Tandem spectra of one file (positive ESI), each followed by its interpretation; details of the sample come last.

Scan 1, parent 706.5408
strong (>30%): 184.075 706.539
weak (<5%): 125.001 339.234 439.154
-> phosphatidylcholine; PC 30:0; C38H76NO8P; [M+H]+. Observed at 7.7 min.
Peaks:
  706.539 C38H77NO8P+ precursor
  184.075 C5H15NO4P+
  125.001 C2H6O4P+

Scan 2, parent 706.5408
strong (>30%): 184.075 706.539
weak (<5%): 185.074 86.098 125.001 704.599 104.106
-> [M+H]+ of PC 30:0, C38H76NO8P (rule-based lipid annotation). Observed at 7.1 min.
Peaks:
  706.539 C38H77NO8P+ precursor
  184.075 C5H15NO4P+

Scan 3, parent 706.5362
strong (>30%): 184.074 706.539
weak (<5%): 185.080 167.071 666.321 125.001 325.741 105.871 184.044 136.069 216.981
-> Fragments are those of a phosphatidylcholine. Mass fits PC 30:0, C38H76NO8P, as [M+H]+. Observed at 8.2 min.
Peaks:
  706.539 C38H77NO8P+ precursor
  185.080 C9H13O4+
  184.074 C5H15NO4P+

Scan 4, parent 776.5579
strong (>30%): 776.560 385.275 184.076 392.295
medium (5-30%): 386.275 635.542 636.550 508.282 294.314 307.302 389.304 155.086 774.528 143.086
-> Composition C45H79NO7P+; not identified further. Estimated probability 1.00. Observed at 8.3 min.
Peaks:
  776.560 C45H79NO7P+ precursor
  636.550 C39H75NO3P+
  635.542 C43H71O3+
  508.282 C27H43NO6P+
  389.304 C25H41O3+
  307.302 C21H39O+
  155.086 C12H11+
  143.086 C11H11+

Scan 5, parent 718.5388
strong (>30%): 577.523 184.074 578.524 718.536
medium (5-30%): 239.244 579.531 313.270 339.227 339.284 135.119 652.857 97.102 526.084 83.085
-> Composition C39H77NO8P+; not identified further. Estimated probability 1.00. Observed at 7.7 min.
Peaks:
  718.536 C39H77NO8P+ precursor
  577.523 C37H69O4+
  184.074 C5H15NO4P+
  97.102 C7H13+
  83.085 C6H11+

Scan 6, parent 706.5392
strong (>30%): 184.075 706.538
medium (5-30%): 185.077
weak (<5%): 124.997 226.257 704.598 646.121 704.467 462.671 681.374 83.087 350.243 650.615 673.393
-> [M+H]+ of PC 30:0, C38H76NO8P (rule-based lipid annotation). Observed at 8.2 min.
Peaks:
  706.538 C38H77NO8P+ precursor
  184.075 C5H15NO4P+

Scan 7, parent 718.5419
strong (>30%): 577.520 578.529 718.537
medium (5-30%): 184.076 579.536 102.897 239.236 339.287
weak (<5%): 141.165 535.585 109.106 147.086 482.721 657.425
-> Composition C39H77NO8P+; not identified further. Estimated probability 1.00. Observed at 7.9 min.
Peaks:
  718.537 C39H77NO8P+ precursor
  579.536 C37H71O4+
  578.529 C33H73NO4P+
  577.520 C37H69O4+
  535.585 C37H75O+
  184.076 C12H10NO+
  141.165 C10H21+

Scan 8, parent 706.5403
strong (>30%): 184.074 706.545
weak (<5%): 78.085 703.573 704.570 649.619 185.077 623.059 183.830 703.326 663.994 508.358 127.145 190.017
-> Lipid: PC 30:0 (C38H76NO8P, [M+H]+). Observed at 8.4 min.
Peaks:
  706.545 C38H77NO8P+ precursor
  184.074 C5H15NO4P+

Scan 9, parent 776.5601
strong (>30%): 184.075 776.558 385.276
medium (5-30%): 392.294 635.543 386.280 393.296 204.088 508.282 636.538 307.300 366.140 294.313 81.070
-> Composition C45H79NO7P+; not identified further. Likely class: Glycerophospholipids. Estimated probability 1.00. Observed at 7.2 min.
Peaks:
  776.558 C45H79NO7P+ precursor
  635.543 C43H71O3+
  508.282 C27H43NO6P+
  307.300 C21H39O+
  184.075 C5H15NO4P+
  81.070 C6H9+

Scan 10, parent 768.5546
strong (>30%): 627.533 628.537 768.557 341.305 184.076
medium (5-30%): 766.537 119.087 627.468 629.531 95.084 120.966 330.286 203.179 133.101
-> Composition C43H79NO8P+; not identified further. Estimated probability 0.98. Observed at 8.7 min.
Peaks:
  768.557 C43H79NO8P+ precursor
  629.531 C37H74O5P+
  627.533 C41H71O4+
  341.305 C21H41O3+
  184.076 C12H10NO+
  133.101 C10H13+
  119.087 C9H11+

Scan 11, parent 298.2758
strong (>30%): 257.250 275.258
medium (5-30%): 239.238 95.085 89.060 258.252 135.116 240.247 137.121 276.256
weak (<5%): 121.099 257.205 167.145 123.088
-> Composition C18H36NO2+; not identified further. Estimated probability 0.95. Observed at 7.4 min.
Peaks:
  257.250 C16H33O2+
  239.238 C16H31O+
  167.145 C11H19O+
  95.085 C7H11+

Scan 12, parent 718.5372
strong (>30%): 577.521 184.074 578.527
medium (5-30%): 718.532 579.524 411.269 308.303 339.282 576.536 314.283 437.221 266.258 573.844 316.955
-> Composition C39H77NO8P+; not identified further. Likely class: Glycerophospholipids. Estimated probability 0.98. Observed at 7.8 min.
Peaks:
  577.521 C37H69O4+
  576.536 C37H70NO3+
  184.074 C5H15NO4P+

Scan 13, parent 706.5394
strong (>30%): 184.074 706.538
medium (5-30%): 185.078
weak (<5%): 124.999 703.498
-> [M+H]+ of PC 30:0, C38H76NO8P (rule-based lipid annotation). Observed at 7.6 min.
Peaks:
  706.538 C38H77NO8P+ precursor
  184.074 C5H15NO4P+
  124.999 C2H6O4P+

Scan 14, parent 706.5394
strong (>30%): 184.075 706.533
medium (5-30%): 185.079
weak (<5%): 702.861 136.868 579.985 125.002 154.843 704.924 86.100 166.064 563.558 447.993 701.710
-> Fragments are those of a phosphatidylcholine. Mass fits PC 30:0, C38H76NO8P, as [M+H]+. Observed at 8.2 min.
Peaks:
  184.075 C5H15NO4P+

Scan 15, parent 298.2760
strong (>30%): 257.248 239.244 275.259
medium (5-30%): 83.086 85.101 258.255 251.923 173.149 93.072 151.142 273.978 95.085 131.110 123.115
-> Composition C18H36NO2+; not identified further. Estimated probability 0.92. Observed at 7.4 min.
Peaks:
  257.248 C16H33O2+
  95.085 C7H11+
  85.101 C6H13+
  83.086 C6H11+

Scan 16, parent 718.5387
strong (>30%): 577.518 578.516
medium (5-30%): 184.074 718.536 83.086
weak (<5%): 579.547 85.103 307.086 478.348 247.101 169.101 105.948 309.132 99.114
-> Composition C39H77NO8P+; not identified further. Estimated probability 0.99. Observed at 7.8 min.
Peaks:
  718.536 C39H77NO8P+ precursor
  578.516 C36H68NO4+
  577.518 C37H69O4+
  184.074 C5H15NO4P+
  83.086 C6H11+

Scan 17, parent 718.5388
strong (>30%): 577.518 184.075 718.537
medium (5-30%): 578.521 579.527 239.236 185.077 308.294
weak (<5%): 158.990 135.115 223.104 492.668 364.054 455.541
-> Composition C39H77NO8P+; not identified further. Estimated probability 1.00. Observed at 7.8 min.
Peaks:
  718.537 C39H77NO8P+ precursor
  577.518 C37H69O4+
  239.236 C16H31O+

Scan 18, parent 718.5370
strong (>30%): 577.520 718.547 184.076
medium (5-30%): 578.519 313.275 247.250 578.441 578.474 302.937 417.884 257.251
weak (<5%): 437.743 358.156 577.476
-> Composition C39H77NO8P+; not identified further. Estimated probability 0.99. Observed at 7.8 min.
Peaks:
  718.547 C39H77NO8P+ precursor
  578.519 C36H68NO4+
  577.520 C37H69O4+
  577.476 C36H66O3P+
  313.275 C19H37O3+

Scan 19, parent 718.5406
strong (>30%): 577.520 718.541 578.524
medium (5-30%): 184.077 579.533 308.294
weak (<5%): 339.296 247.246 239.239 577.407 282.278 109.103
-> Composition C39H77NO8P+; not identified further. Estimated probability 1.00. Observed at 8.3 min.
Peaks:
  718.541 C39H77NO8P+ precursor
  577.520 C37H69O4+
  184.077 C12H10NO+

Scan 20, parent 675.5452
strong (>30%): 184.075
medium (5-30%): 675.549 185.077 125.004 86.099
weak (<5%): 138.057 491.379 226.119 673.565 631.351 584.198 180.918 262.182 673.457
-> sphingomyelin; SM 32:1;O2; C37H75N2O6P; [M+H]+. Observed at 8.8 min.
Peaks:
  675.549 C37H76N2O6P+ precursor
  184.075 C5H15NO4P+
  138.057 C7H8NO2+

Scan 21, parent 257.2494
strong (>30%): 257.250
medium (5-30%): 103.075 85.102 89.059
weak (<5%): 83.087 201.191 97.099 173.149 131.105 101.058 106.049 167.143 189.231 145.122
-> Ion C16H33O2+, likely [M+H]+ of C16H32O2; structure open. Estimated probability 0.90. Observed at 7.3 min.
Peaks:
  257.250 C16H33O2+ precursor
  145.122 C8H17O2+
  103.075 C5H11O2+
  85.102 C6H13+
  83.087 C6H11+
Chance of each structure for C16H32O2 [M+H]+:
  25% Methyl pentadecanoate, CCCCCCCCCCCCCCC(=O)OC
  6% Ethyl myristate, CCCCCCCCCCCCCC(=O)OCC
  3% Palmitic acid, CCCCCCCCCCCCCCCC(=O)O
  66% not listed

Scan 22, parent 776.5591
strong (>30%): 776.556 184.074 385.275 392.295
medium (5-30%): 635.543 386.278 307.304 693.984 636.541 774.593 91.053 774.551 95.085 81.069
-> Composition C45H79NO7P+; not identified further. Estimated probability 1.00. Observed at 8.4 min.
Peaks:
  776.556 C45H79NO7P+ precursor
  636.541 C42H70NO3+
  635.543 C43H71O3+
  184.074 C5H15NO4P+
  95.085 C7H11+

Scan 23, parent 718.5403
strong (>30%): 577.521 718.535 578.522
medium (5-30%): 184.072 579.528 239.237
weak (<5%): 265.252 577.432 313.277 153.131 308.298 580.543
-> Composition C39H77NO8P+; not identified further. Estimated probability 1.00. Observed at 8.4 min.
Peaks:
  718.535 C39H77NO8P+ precursor
  577.521 C37H69O4+
  265.252 C18H33O+
  239.237 C16H31O+

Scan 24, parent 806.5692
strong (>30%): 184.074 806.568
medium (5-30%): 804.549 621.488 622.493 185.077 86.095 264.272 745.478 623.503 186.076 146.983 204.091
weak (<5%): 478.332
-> Ion C46H81NO8P+, likely [M+H]+ of C46H80NO8P; structure open. Estimated probability 0.90. Observed at 7.1 min.
Peaks:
  806.568 C46H81NO8P+ precursor
  184.074 C5H15NO4P+

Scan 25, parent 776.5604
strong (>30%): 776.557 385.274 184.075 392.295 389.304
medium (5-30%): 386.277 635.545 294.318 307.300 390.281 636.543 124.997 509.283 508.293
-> Composition C45H79NO7P+; not identified further. Likely class: Glycerophospholipids. Estimated probability 0.98. Observed at 8.7 min.
Peaks:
  635.545 C43H71O3+
  508.293 C28H45O6P+•
  389.304 C25H41O3+
  307.300 C21H39O+
  294.318 C20H40N+
  184.075 C5H15NO4P+

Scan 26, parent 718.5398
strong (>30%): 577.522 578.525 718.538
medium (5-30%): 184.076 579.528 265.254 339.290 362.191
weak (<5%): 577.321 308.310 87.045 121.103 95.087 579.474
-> Composition C39H77NO8P+; not identified further. Likely class: Glycerophospholipids. Estimated probability 1.00. Observed at 7.9 min.
Peaks:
  718.538 C39H77NO8P+ precursor
  579.474 C32H68O6P+
  577.522 C37H69O4+
  339.290 C21H39O3+
  265.254 C18H33O+
  184.076 C12H10NO+
  121.103 C9H13+
  95.087 C7H11+
  87.045 C4H7O2+

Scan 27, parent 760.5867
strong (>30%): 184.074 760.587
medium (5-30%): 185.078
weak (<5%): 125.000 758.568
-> Fragments are those of a phosphatidylcholine. Mass fits PC 34:1, C42H82NO8P, as [M+H]+. Observed at 8.2 min.
Peaks:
  760.587 C42H83NO8P+ precursor
  184.074 C5H15NO4P+

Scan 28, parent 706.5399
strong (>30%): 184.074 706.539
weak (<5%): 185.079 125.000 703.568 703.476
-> phosphatidylcholine; PC 30:0; C38H76NO8P; [M+H]+. Observed at 7.7 min.
Peaks:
  706.539 C38H77NO8P+ precursor
  184.074 C5H15NO4P+

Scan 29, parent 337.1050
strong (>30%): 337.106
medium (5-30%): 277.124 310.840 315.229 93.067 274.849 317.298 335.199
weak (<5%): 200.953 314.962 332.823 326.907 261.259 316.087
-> No confident match or formula. Observed at 8.5 min.

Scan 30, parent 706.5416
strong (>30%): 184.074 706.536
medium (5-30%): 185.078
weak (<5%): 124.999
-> PC 30:0, C38H76NO8P, [M+H]+; phosphatidylcholine by its class-specific fragments. Observed at 7.4 min.
Peaks:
  706.536 C38H77NO8P+ precursor
  184.074 C5H15NO4P+

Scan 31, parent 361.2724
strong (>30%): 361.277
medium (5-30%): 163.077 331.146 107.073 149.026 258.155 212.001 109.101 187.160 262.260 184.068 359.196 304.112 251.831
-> Unassigned. Observed at 8.2 min.

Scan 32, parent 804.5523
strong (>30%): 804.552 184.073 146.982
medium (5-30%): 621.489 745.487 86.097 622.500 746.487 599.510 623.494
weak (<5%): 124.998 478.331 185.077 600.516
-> Composition C44H80NNaO8P+; not identified further. Likely class: Glycerophospholipids. Estimated probability 0.98. Observed at 7.4 min.
Peaks:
  804.552 C44H80NNaO8P+ precursor
  746.487 C41H72NaO8P+•
  146.982 C2H5NaO4P+
  86.097 C5H12N+

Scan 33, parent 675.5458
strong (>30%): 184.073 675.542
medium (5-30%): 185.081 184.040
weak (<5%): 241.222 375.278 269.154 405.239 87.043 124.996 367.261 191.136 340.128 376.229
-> Lipid: SM 32:1;O2 (C37H75N2O6P, [M+H]+). Observed at 8.8 min.
Peaks:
  675.542 C37H76N2O6P+ precursor
  184.073 C5H15NO4P+

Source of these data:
Source: Mus musculus
Instrument: maXis
Treatment: poly I:C, no Streptococcus
Material: brain
Title: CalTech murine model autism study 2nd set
